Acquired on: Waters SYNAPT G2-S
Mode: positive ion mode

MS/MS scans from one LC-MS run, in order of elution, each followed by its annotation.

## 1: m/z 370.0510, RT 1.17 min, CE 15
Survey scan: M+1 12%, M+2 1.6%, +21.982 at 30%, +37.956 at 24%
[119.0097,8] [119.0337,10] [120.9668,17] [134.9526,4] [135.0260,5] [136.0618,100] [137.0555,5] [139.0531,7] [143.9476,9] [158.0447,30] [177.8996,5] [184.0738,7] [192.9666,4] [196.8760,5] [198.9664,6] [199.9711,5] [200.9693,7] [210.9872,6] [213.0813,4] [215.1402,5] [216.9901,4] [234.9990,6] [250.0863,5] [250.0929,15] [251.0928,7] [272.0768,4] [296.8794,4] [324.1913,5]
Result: [M+Na]+ of C10H14N5O7P: adenosine 5'-monophosphate, Nc1ncnc2c1ncn2C1OC(COP(=O)(O)O)C(O)C1O, or an isomer much like it. Class: Purine nucleotides. Confidence 0.93.
Chance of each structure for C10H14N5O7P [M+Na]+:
  adenosine 5'-monophosphate, Nc1ncnc2c1ncn2C1OC(COP(=O)(O)O)C(O)C1O (0.48)
  3'-AMP, Nc1ncnc2c1ncn2C1OC(CO)C(OP(=O)(O)O)C1O (0.07)
  N=c1ncn(C2OC(COP(=O)(O)O)C(O)C2O)c2nc[nH]c12 (0.03)
  Alpha-adenosine monophosphate, Nc1ncnc2ncn(C3OC(COP(=O)(O)O)C(O)C3O)c12 (0.03)
  none of these (0.39)
Peak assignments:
  272.0768 C10H11N5NaO3+ loss of H3PO4
  250.0929 C8H13N5NaO3+
  198.9664 C4N4O4P+
  137.0555 C3H9N2O4+

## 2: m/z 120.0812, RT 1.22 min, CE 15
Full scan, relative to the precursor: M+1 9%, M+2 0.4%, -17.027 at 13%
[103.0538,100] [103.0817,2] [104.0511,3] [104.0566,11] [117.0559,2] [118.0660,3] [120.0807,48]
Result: Ion formula C8H10N+; adduct and structure open. Confidence 1.00.
Peak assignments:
  120.0807 C8H10N+ (precursor)
  103.0538 C8H7+ loss of NH3

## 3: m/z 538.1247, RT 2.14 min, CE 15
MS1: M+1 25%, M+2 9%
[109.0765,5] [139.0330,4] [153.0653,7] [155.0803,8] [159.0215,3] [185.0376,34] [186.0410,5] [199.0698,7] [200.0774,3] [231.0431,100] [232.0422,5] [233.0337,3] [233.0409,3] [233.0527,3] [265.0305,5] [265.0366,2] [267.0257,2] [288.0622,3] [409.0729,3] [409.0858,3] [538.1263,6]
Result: Ion formula C18H28N5O10S2+; adduct and structure open. Class: Carboxylic acids and derivatives. Confidence 0.94.
Peak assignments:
  538.1263 C18H28N5O10S2+ (precursor)
  199.0698 C4H15N4OS2+
  153.0653 C7H9N2O2+
  139.0330 C6H7N2S+
  109.0765 C6H9N2+

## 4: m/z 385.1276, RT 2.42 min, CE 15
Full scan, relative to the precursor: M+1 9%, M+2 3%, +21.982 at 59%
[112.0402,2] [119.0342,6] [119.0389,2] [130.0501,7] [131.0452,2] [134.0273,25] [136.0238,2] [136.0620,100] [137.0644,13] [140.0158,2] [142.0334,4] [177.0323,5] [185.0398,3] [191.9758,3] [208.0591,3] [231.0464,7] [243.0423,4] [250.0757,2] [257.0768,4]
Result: [M+H]+ of C14H20N6O5S: S-adenosylhomocysteine, Nc1ncnc2c1ncn2C1OC(CSCCC(N)C(=O)O)C(O)C1O, or an isomer much like it. Class: 5'-deoxyribonucleosides. Confidence 0.92.
Chance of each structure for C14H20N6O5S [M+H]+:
  S-adenosylhomocysteine, Nc1ncnc2c1ncn2C1OC(CSCCC(N)C(=O)O)C(O)C1O (0.32)
  none of these (0.68)
Peak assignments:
  257.0768 C11H9N6O2+
  142.0334 C6H8NOS+
  134.0273 C4H8NO2S+
  130.0501 C5H8NO3+

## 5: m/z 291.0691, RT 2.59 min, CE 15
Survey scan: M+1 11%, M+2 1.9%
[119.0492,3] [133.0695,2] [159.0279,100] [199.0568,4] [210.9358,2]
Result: [M+Na]+ of C10H12N4O5: Inosine, O=c1nc[nH]c2c1ncn2C1OC(CO)C(O)C1O, or an isomer much like it. Class: Purine nucleosides. Confidence 0.92.
Chance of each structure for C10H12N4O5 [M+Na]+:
  Inosine, O=c1nc[nH]c2c1ncn2C1OC(CO)C(O)C1O (0.45)
  none of these (0.55)
Peak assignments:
  159.0279 C5H4N4NaO+

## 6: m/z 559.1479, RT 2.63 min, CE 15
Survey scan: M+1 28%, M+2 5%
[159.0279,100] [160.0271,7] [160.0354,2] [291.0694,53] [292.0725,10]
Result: Ion formula C20H24N8NaO10+; adduct and structure open. Class: Purine nucleosides. Confidence 0.99.

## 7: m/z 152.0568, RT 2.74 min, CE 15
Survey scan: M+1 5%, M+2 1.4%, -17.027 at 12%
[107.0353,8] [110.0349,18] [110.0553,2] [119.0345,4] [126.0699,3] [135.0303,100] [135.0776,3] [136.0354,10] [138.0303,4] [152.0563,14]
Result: Ion formula C5H6N5O+; adduct and structure open. Confidence 1.00.
Peak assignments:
  152.0563 C5H6N5O+ (precursor)
  135.0303 C5H3N4O+ loss of NH3
  110.0349 C4H4N3O+ loss of CH2N2
  107.0353 C4H3N4+ loss of CH3NO

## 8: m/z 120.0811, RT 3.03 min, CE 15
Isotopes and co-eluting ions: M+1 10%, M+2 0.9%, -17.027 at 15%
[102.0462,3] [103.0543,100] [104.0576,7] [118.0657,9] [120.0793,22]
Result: Ion formula C8H10N+; adduct and structure open. Confidence 1.00.
Peak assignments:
  103.0543 C8H7+ loss of NH3

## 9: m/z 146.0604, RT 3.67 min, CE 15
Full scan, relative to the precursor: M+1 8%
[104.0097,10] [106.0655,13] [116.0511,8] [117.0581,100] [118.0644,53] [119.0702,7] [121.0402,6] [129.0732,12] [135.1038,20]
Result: Ion formula C9H8NO+; adduct and structure open. Confidence 1.00.
Peak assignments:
  118.0644 C8H8N+ loss of CO

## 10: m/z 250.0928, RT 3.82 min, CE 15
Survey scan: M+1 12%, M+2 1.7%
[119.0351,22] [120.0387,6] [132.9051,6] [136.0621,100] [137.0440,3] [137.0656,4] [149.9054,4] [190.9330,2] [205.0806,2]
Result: Ion formula C10H12N5O3+; adduct and structure open. This ion alone may not settle the call. Confidence 0.93.
Peak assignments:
  136.0621 C5H6N5+
  119.0351 C5H3N4+

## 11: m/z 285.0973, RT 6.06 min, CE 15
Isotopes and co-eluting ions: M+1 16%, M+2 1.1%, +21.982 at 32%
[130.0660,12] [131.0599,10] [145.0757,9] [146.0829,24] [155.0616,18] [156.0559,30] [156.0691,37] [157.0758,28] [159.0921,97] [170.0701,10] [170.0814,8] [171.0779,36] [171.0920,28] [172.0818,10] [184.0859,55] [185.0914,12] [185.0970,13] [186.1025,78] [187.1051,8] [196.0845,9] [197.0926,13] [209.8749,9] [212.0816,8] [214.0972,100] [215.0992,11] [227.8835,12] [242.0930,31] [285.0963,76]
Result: C14H13N4O3+ fits the precursor and fragments; [M+H]+ of C14H12N4O3. Structure not assigned.
Peak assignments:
  285.0963 C14H13N4O3+ (precursor)
  242.0930 C13H12N3O2+ loss of HNCO
  214.0972 C12H12N3O+ loss of C2HNO2
  212.0816 C12H10N3O+ loss of C2H3NO2
  186.1025 C11H12N3+ loss of C3HNO3
  184.0859 C11H10N3+
  171.0920 C11H11N2+
  159.0921 C10H11N2+
  157.0758 C10H9N2+
  156.0559 C9H6N3+
  155.0616 C10H7N2+
  145.0757 C9H9N2+
  131.0599 C8H7N2+
  130.0660 C9H8N+

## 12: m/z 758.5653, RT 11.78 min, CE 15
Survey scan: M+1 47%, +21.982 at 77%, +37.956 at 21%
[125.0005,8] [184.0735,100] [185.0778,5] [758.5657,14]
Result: Lipid PC 34:2 (C42H80NO8P, [M+H]+); chains and positions are not fixed. Confidence 0.97.
Peak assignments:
  758.5657 C42H81NO8P+ (precursor)
  184.0735 C5H15NO4P+
  125.0005 C2H6O4P+

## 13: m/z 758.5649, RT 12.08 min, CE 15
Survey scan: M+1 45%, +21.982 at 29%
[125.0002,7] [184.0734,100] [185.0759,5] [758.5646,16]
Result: Lipid PC 34:2 (C42H80NO8P, [M+H]+); chains and positions are not fixed. Confidence 0.97.
Peak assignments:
  758.5646 C42H81NO8P+ (precursor)
  184.0734 C5H15NO4P+
  125.0002 C2H6O4P+

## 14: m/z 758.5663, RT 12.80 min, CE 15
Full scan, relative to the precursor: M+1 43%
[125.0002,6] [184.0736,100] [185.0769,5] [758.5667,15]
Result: Lipid PC 34:2 (C42H80NO8P, [M+H]+); chains and positions are not fixed. Confidence 0.97.
Peak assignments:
  758.5667 C42H81NO8P+ (precursor)
  184.0736 C5H15NO4P+
  125.0002 C2H6O4P+

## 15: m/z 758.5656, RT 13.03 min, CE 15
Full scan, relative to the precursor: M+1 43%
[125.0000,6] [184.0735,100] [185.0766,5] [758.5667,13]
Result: Lipid PC 34:2 (C42H80NO8P, [M+H]+); chains and positions are not fixed. Confidence 0.97.
Peak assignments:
  758.5667 C42H81NO8P+ (precursor)
  184.0735 C5H15NO4P+
  125.0000 C2H6O4P+

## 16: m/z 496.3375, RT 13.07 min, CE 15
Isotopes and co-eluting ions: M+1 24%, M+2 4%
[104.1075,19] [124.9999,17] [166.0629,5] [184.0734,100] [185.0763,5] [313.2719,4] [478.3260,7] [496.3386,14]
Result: Level 3: LPC 16:0 | C24H50NO7P | [M+H]+.
Peak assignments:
  496.3386 C24H51NO7P+ (precursor)
  478.3260 C24H49NO6P+ loss of H2O
  184.0734 C5H15NO4P+
  166.0629 C5H13NO3P+
  124.9999 C2H6O4P+
  104.1075 C5H14NO+

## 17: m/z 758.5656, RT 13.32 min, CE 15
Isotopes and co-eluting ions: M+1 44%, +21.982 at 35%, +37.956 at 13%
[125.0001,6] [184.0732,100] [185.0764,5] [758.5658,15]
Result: Lipid PC 34:2 (C42H80NO8P, [M+H]+); chains and positions are not fixed. Confidence 0.97.
Peak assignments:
  758.5658 C42H81NO8P+ (precursor)
  184.0732 C5H15NO4P+
  125.0001 C2H6O4P+

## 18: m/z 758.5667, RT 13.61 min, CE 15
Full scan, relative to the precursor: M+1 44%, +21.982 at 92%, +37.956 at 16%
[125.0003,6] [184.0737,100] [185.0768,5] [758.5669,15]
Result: Lipid PC 34:2 (C42H80NO8P, [M+H]+); chains and positions are not fixed. Confidence 0.97.
Peak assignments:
  758.5669 C42H81NO8P+ (precursor)
  184.0737 C5H15NO4P+
  125.0003 C2H6O4P+

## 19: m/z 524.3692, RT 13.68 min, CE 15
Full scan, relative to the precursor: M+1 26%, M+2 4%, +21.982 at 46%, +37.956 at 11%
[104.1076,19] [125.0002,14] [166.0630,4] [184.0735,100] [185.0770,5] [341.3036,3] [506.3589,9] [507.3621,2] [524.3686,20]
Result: [M+H]+ of LPC 18:0, C26H54NO7P (rule-based lipid annotation).
Peak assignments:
  524.3686 C26H55NO7P+ (precursor)
  506.3589 C26H53NO6P+ loss of H2O
  184.0735 C5H15NO4P+
  125.0002 C2H6O4P+
  104.1076 C5H14NO+

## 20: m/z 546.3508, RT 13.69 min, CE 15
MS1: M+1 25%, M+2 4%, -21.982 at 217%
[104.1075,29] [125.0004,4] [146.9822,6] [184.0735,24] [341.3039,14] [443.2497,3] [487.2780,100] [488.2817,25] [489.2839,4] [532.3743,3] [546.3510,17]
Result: C26H54NO7P, seen as [M+Na]+: LPC 18:0. Branching and the place of the chain on the backbone are not determined. (lysophosphatidylcholine).
Peak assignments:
  546.3510 C26H54NNaO7P+ (precursor)
  487.2780 C23H45NaO7P+ loss of C3H9N
  341.3039 C21H41O3+
  146.9822 C2H5NaO4P+
  104.1075 C5H14NO+

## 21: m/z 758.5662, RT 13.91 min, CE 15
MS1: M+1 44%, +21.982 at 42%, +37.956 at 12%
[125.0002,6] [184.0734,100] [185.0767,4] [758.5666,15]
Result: Lipid PC 34:2 (C42H80NO8P, [M+H]+); chains and positions are not fixed. Confidence 0.97.
Peak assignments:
  758.5666 C42H81NO8P+ (precursor)
  184.0734 C5H15NO4P+
  125.0002 C2H6O4P+

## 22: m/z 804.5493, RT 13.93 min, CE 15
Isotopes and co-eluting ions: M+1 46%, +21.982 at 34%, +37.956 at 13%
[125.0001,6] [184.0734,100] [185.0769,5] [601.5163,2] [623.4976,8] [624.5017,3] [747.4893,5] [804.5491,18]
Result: Fragments are those of a phosphatidylcholine. Mass fits PC 38:7, C46H78NO8P, as [M+H]+.
Peak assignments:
  804.5491 C46H79NO8P+ (precursor)
  184.0734 C5H15NO4P+
  125.0001 C2H6O4P+
